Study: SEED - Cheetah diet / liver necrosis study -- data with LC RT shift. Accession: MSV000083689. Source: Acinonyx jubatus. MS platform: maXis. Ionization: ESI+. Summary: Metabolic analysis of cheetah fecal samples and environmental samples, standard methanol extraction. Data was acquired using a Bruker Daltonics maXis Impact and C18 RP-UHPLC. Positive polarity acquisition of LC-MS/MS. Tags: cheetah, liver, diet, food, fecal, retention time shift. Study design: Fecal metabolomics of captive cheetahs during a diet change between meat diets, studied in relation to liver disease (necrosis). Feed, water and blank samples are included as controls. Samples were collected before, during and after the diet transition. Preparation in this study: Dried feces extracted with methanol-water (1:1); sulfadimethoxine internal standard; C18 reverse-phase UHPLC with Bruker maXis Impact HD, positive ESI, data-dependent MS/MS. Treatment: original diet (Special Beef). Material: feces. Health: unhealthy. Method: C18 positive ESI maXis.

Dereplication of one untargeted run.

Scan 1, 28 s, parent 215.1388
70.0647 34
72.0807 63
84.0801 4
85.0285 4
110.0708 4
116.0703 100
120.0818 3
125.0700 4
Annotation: Fragment formulas: 116.0703 C5H10NO2+, 72.0807 C4H10N+. Putatively Valylproline (C10H18N2O3, [M+H]+): C(C)(C)C(N)C(=O)N1CCCC1C(=O)O

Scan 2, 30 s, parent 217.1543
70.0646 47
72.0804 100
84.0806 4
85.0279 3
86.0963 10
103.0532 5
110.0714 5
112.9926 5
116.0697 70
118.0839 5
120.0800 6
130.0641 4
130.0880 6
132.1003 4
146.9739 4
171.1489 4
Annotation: Peaks explained: 116.0697 C5H10NO2+, 72.0804 C4H10N+, 70.0646 C4H8N+. Likely formula C10H20N2O3 ([M+H]+, ion C10H21N2O3+). Confidence 0.95.
Structure candidates for C10H20N2O3 [M+H]+, most likely first: Valylvaline, CC(C)C(N)C(=O)NC(C(=O)O)C(C)C, p=16%; not listed, p=84%

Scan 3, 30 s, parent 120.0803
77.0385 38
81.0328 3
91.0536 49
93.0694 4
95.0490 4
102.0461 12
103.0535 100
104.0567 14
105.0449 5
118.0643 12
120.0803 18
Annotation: Peaks explained: 103.0535 C8H7+, 93.0694 C7H9+, 91.0536 C7H7+, 77.0385 C6H5+. Ion formula C8H10N+; adduct and structure open. Confidence 1.00.

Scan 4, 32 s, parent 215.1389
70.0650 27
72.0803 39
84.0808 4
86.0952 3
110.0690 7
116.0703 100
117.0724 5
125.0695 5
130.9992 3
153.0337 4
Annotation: Assigned ions: 116.0703 C5H10NO2+, 72.0803 C4H10N+. C10H18N2O3, seen as [M+H]+. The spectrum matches Valylproline, CC(C)C(N)C(=O)N1CCCC1C(=O)O (MSI level 2).

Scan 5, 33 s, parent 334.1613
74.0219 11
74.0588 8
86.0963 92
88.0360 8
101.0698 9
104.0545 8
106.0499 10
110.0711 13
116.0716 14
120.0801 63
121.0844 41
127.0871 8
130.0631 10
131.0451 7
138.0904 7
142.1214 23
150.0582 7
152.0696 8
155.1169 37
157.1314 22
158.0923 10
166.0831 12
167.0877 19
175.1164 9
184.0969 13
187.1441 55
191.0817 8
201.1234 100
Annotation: Fragment formulas: 201.1234 C9H17N2O3+, 187.1441 C9H19N2O2+, 120.0801 C8H10N+, 86.0963 C5H12N+. Likely formula C13H23N3O7 ([M+H]+, ion C13H24N3O7+). Confidence 0.90.
Structure candidates for C13H23N3O7 [M+H]+, most likely first: Asp-Leu-Ser, CC(C)CC(NC(=O)C(N)CC(=O)O)C(=O)NC(CO)C(=O)O, p=7%; Asp-Ile-Ser, CCC(C)C(NC(=O)C(N)CC(=O)O)C(=O)NC(CO)C(=O)O, p=3%; not listed, p=90%

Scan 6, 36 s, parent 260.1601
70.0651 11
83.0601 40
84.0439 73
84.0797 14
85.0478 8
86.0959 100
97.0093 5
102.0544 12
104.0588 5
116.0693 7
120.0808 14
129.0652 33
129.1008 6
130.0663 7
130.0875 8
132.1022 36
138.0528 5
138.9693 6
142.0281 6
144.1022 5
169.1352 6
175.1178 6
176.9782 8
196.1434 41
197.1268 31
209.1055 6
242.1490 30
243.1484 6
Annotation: Fragment formulas: 196.1434 C10H18N3O+, 86.0959 C5H12N+, 84.0439 C4H6NO+. Likely formula C11H21N3O4 ([M+H]+, ion C11H22N3O4+). Confidence 0.96.

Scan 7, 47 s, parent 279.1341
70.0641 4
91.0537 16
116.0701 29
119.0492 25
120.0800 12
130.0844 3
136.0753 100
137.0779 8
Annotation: Peaks explained: 136.0753 C8H10NO+, 120.0800 C8H10N+, 119.0492 C8H7O+, 116.0701 C5H10NO2+, 91.0537 C7H7+, 70.0641 C4H8N+. Likely formula C14H18N2O4 ([M+H]+, ion C14H19N2O4+). Likely class: Carboxylic acids and derivatives. Confidence 0.96.
Structure candidates for C14H18N2O4 [M+H]+, most likely first: tyrosyl-proline, NC(Cc1ccc(O)cc1)C(=O)N1CCCC1C(=O)O, p=30%; not listed, p=70%

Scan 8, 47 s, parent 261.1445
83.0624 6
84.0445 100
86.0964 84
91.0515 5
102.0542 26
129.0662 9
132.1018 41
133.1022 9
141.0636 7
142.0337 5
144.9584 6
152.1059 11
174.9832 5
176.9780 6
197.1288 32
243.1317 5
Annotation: Likely formula C11H20N2O5 ([M+H]+, ion C11H21N2O5+). Likely class: Carboxylic acids and derivatives. Confidence 0.99.
Structure candidates for C11H20N2O5 [M+H]+, most likely first: Glu-Leu, CC(C)CC(NC(=O)C(N)CCC(=O)O)C(=O)O, p=50%; glutamylisoleucine, CCC(C)C(NC(=O)C(N)CCC(=O)O)C(=O)O, p=4%; not listed, p=46%

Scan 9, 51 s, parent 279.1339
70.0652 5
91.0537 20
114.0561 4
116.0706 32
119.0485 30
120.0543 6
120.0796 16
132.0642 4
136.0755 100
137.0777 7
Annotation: Fragments: 136.0755 C8H10NO+, 119.0485 C8H7O+, 116.0706 C5H10NO2+. [M+H]+ of C14H18N2O4. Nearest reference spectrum tyrosyl-proline, NC(Cc1ccc(O)cc1)C(=O)N1CCCC1C(=O)O; the fit is partial, so an isomer is as likely.

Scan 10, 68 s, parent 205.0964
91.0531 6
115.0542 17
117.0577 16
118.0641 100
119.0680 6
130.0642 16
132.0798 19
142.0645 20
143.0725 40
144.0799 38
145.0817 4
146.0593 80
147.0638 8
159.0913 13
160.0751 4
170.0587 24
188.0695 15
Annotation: Main product ions: 170.0587 C11H8NO+, 146.0593 C9H8NO+, 144.0799 C10H10N+, 118.0641 C8H8N+. Tryptophan, C11H12N2O2, [M+H]+, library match (level 2). SMILES c1cccc2c(CC(N)C(=O)O)c[nH]c12

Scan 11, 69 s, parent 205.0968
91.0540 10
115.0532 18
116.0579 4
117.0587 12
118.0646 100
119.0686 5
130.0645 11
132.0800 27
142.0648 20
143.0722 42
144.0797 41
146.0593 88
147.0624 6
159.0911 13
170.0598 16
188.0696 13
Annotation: Peaks explained: 146.0593 C9H8NO+, 118.0646 C8H8N+. C11H12N2O2, seen as [M+H]+. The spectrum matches Tryptophan, NC(Cc1c[nH]c2ccccc12)C(=O)O (MSI level 2).

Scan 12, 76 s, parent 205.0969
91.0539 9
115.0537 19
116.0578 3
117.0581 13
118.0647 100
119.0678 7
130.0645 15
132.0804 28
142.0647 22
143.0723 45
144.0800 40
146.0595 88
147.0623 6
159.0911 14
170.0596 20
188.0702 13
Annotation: Main product ions: 146.0595 C9H8NO+, 118.0647 C8H8N+. Tryptophan, C11H12N2O2, [M+H]+, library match (level 2). SMILES c1cccc2c(CC(N)C(=O)O)c[nH]c12

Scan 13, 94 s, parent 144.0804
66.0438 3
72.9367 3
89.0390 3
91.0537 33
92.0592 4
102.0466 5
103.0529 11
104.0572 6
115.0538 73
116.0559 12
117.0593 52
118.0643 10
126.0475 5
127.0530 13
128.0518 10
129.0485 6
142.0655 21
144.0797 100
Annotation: Ion formula C10H10N+; adduct and structure open. Likely class: Indoles and derivatives. Confidence 1.00.

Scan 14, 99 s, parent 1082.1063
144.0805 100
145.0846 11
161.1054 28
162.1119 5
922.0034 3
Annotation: Not annotated.

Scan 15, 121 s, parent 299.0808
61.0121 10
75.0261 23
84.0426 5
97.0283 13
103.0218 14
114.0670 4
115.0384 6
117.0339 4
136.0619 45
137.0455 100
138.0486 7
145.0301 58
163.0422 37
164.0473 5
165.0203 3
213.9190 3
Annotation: Tentative: 5'-Methylthioinosine (C11H14N4O4S, [M+H]+), C1(n2cnc3c(=O)[nH]cnc32)OC(CSC)C(O)C1O, or a close isomer.

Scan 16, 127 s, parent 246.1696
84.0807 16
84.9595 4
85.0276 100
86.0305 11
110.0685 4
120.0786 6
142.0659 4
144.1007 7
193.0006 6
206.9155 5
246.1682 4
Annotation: Main product ions: 144.1007 C7H14NO2+, 85.0276 C4H5O2+, 84.0807 C5H10N+. Ion formula C12H24NO4+; adduct and structure open. Confidence 0.99.

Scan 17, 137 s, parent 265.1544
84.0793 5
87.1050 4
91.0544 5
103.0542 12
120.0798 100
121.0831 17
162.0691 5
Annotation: Main product ions: 120.0798 C8H10N+, 103.0542 C8H7+, 91.0544 C7H7+. Likely formula C14H20N2O3 ([M+H]+, ion C14H21N2O3+). Confidence 0.99.
Structure candidates for C14H20N2O3 [M+H]+, most likely first: Phenylalanylvaline, CC(C)C(NC(=O)C(N)Cc1ccccc1)C(=O)O, p=30%; not listed, p=70%

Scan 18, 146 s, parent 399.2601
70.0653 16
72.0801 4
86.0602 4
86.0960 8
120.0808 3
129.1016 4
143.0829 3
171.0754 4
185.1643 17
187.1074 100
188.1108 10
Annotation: Assigned ions: 187.1074 C8H15N2O3+, 185.1643 C10H21N2O+, 70.0653 C4H8N+. Likely formula C19H34N4O5 ([M+H]+, ion C19H35N4O5+). Likely class: Polypeptides. Confidence 0.95.
Structure candidates for C19H34N4O5 [M+H]+, most likely first: CC(C)CC(N)C(=O)NC(C(=O)N1CCCC1C(=O)NC(C)C(=O)O)C(C)C (in silico), p=6%; CCC(C)C(N)C(=O)NC(C(=O)N1CCCC1C(=O)NC(C)C(=O)O)C(C)C (in silico), p=4%; CCC(C)C(NC(=O)C(N)C(C)C)C(=O)N1CCCC1C(=O)NC(C)C(=O)O (in silico), p=4%; not listed, p=86%

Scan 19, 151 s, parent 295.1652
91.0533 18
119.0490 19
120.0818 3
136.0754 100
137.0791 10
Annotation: Main product ions: 136.0754 C8H10NO+, 119.0490 C8H7O+, 91.0533 C7H7+. C15H22N2O4, seen as [M+H]+. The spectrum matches H-Tyr-Leu-OH, C(=O)(NC(CC(C)C)C(=O)O)C(N)Cc1ccc(O)cc1 (MSI level 2). Alternative with the same formula: H-Tyr-Ile-OH (CCC(C)C(NC(=O)C(N)Cc1ccc(O)cc1)C(=O)O).

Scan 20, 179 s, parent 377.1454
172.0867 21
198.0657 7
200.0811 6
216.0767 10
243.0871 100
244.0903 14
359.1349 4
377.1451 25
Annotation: Fragments: 243.0871 C12H11N4O2+, 200.0811 C11H10N3O+, 198.0657 C11H8N3O+, 172.0867 C10H10N3+. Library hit: Riboflavin; C17H20N4O6; [M+H]+; Cc1cc2nc3c(=O)[nH]c(=O)nc-3n(CC(O)C(O)C(O)CO)c2cc1C.
